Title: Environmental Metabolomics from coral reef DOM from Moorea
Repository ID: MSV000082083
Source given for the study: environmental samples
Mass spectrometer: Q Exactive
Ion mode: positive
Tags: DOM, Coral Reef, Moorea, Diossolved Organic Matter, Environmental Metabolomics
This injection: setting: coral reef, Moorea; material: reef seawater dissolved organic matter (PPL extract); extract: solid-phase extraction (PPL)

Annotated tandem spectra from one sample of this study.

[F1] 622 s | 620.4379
87.0443 <19> = C4H7O2+;
89.0599 <100> = C4H9O2+;
121.0650 <22> = C8H9O+;
133.0861 <78> = C6H13O3+;
147.0807 <15> = C10H11O+;
165.0916 <21> = C10H13O2+;
177.1125 <20> = C8H17O4+;
217.1227 <16>;
233.1905 <29> = C16H25O+;
277.2164 <46> = C18H29O2+;
321.2428 <10> = C20H33O3+;
491.2859 <9> = C24H43O10+;
603.4128 <17> = C32H59O10+ (NH3 lost);
620.4335 <11> = C32H62NO10+ precursor
Interpretation: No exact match. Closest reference: Nonoxynol-9, CCCCCCCCCc1ccc(OCCOCCOCCOCCOCCOCCOCCOCCOCCO)cc1 ([M+NH4]+ 634.4525), shifted by -14.0157 (-CH2). Ion C32H62NO10+, neutral C32H58O10. Most simply one CH2 fewer (demethylated form or lower homolog), position undetermined. Treat the relationship as a lead only.

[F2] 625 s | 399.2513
83.0858 <28> = C6H11+;
98.9844 <18> = H4O4P+;
101.0963 <39> = C6H13O+ from *CCOCCCC;
125.0000 <6> = C2H6O4P+;
143.0107 <18> = C2H8O5P+;
199.0733 <100> = C6H16O5P+;
299.1620 <39> = C12H28O6P+ from *OP(=O)(OCCOCCCC)OCCOCCCC;
399.2552 <7> = C18H40O7P+ precursor
Interpretation: [M+H]+ of Tri(butoxyethyl)phosphate (C18H39O7P); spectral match. CCCCOCCOP(=O)(OCCOCCCC)OCCOCCCC. Belongs to Organic acids and derivatives > Organic phosphoric acids and derivatives.

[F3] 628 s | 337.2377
81.0701 <9> = C6H9+;
95.0857 <8> = C7H11+;
111.0442 <13> = C6H7O2+;
125.0599 <5> = C7H9O2+;
137.0599 <100> = C8H9O2+;
147.1170 <6> = C11H15+;
161.0964 <6> = C11H13O+;
161.1327 <5> = C12H17+;
175.1121 <6> = C12H15O+;
231.2110 <6> = C17H27+;
259.2059 <12> = C18H27O+ (C2H6O3 lost);
277.2163 <12> = C18H29O2+ (C2H4O2 lost);
305.2112 <68> = C19H29O3+ (CH4O lost);
323.2220 <8> = C19H31O4+ (CH2 lost)
Interpretation: The ion is C20H33O4+. (p = 1.00)

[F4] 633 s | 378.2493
129.0185 <100> = C5H5O4+;
139.0028 <4>;
157.0135 <7> = C6H5O5+;
185.0812 <83> = C9H13O4+;
259.1541 <15> = C13H23O5+
Interpretation: [M+NH4]+ of Tributyl citrate (C18H32O7); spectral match. CCCCOC(=O)CC(O)(CC(=O)OCCCC)C(=O)OCCCC. (Organic acids and derivatives > Carboxylic acids and derivatives)

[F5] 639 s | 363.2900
81.0701 <6> = C6H9+;
95.0857 <8> = C7H11+;
107.0857 <6> = C8H11+;
119.0857 <7> = C9H11+;
121.1013 <6> = C9H13+;
123.0806 <6> = C8H11O+;
133.1013 <5> = C10H13+;
161.1327 <5> = C12H17+;
165.1277 <5> = C11H17O+;
179.1432 <5> = C12H19O+;
191.1432 <7> = C13H19O+;
303.2682 <37> = C21H35O+ (C2H4O2 lost);
331.2635 <100> = C22H35O2+ (CH4O lost);
363.2898 <16> = C23H39O3+ precursor
Interpretation: The ion is C23H39O3+. (p = 1.00)

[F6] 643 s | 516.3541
87.0442 <5> = C4H7O2+;
117.0548 <100> = C5H9O3+;
121.0649 <12> = C8H9O+;
147.0806 <5> = C10H11O+;
161.0811 <10> = C7H13O4+;
165.0913 <12> = C10H13O2+;
209.1176 <5> = C12H17O3+;
233.1903 <11> = C16H25O+;
277.2163 <16> = C18H29O2+;
387.2022 <6> = C19H31O8+;
516.3540 <15> = C27H50NO8+ precursor
Interpretation: Ion C27H50NO8+, likely [M+NH4]+ of C27H46O8; structure open. Class: Benzene and substituted derivatives. (p = 1.00).
Chance of each structure for C27H46O8 [M+NH4]+: COC(=O)COCCOCCOCCOCCOCCOc1ccc(C(C)(C)CC(C)(C)C)cc1 (in silico) 0.23 | not listed 0.77

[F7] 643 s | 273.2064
83.0494 <10> = C5H7O+;
97.0649 <8> = C6H9O+;
101.0599 <11> = C5H9O2+;
111.0442 <75> = C6H7O2+;
115.0755 <57> = C6H11O2+;
129.0548 <40> = C6H9O3+;
143.0705 <68> = C7H11O3+;
147.0654 <8> = C6H11O4+;
161.0811 <100> = C7H13O4+
Interpretation: Ion C15H29O4+, likely [M+H]+ of C15H28O4; structure open. Class: Fatty Acyls. (p = 0.99)

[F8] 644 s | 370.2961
85.1014 <24> = C6H13+;
89.0599 <31>;
93.0700 <10> = C7H9+;
121.0650 <78> = C8H9O+;
133.0861 <21>;
139.0756 <8> = C8H11O2+;
147.0806 <5> = C10H11O+;
165.0913 <57> = C10H13O2+;
209.1174 <5>;
227.1282 <100> = C12H19O4+
Interpretation: Ion C21H40NO4+, likely [M+NH4]+ of C21H36O4; structure open. Class: Phenol ethers. (p = 0.99).
Chance of each structure for C21H36O4 [M+NH4]+: CCCCCCC(C)(C)c1ccc(OCCOCCOCCO)cc1 0.29 | not listed 0.71

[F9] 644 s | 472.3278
117.0548 <100> = C5H9O3+;
121.0649 <15> = C8H9O+;
147.0806 <5> = C10H11O+;
161.0812 <10> = C7H13O4+;
165.0913 <11> = C10H13O2+;
209.1175 <7> = C12H17O3+;
233.1903 <9> = C16H25O+;
277.2163 <9> = C18H29O2+;
343.1757 <8> = C17H27O7+;
361.1864 <5>;
472.3287 <8> = C25H46NO7+ precursor
Interpretation: Ion C25H46NO7+, likely [M+NH4]+ of C25H42O7; structure open. Class: Benzene and substituted derivatives. (p = 0.99).
Chance of each structure for C25H42O7 [M+NH4]+: COC(=O)COCCOCCOCCOCCOc1ccc(C(C)(C)CC(C)(C)C)cc1 (in silico) 0.21 | CCCCCCCCc1ccc(OCCOCCOCCOCCOCC(=O)OC)cc1 0.04 | not listed 0.75

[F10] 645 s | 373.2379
81.0702 <15> = C6H9+;
93.0701 <14> = C7H9+;
95.0857 <15> = C7H11+;
107.0857 <12> = C8H11+;
109.1015 <12> = C8H13+;
131.0857 <13> = C10H11+;
157.1015 <14> = C12H13+;
183.1173 <12> = C14H15+;
197.1327 <17> = C15H17+;
253.1955 <19> = C19H25+;
281.1897 <13> = C20H25O+ (C3H8O3 lost);
292.1995 <12>;
341.2125 <17> = C22H29O3+ (CH4O lost);
373.2371 <100> = C23H33O4+ precursor
Interpretation: The ion is C23H33O4+. (p = 1.00)

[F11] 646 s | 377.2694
81.0701 <11> = C6H9+;
85.0651 <16> = C5H9O+;
93.0701 <11> = C7H9+;
95.0856 <11> = C7H11+;
105.0700 <8> = C8H9+;
109.1014 <9> = C8H13+;
119.0857 <9> = C9H11+;
121.1013 <10> = C9H13+;
131.0856 <9> = C10H11+;
219.1383 <10> = C14H19O2+;
261.1851 <100> = C17H25O2+;
327.2319 <10> = C22H31O2+ (CH6O2 lost);
345.2431 <22> = C22H33O3+ (CH4O lost);
377.2663 <15> = C23H37O4+ precursor
Interpretation: The ion is C23H37O4+. (p = 0.97)

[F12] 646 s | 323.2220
81.0689 <10>;
93.0688 <9>;
98.9830 <17>;
107.0844 <15>;
109.1001 <13>;
125.0964 <10> = C8H13O+;
137.0599 <14> = C8H9O2+;
151.1121 <11> = C10H15O+;
165.0914 <32> = C10H13O2+;
171.1022 <12> = C9H15O3+;
193.1227 <13> = C12H17O2+;
245.1905 <15> = C17H25O+ (C2H6O3 lost);
263.2010 <54> = C17H27O2+ (C2H4O2 lost);
291.1958 <100> = C18H27O3+ (CH4O lost)
Interpretation: The ion is C19H31O4+. (p = 1.00)
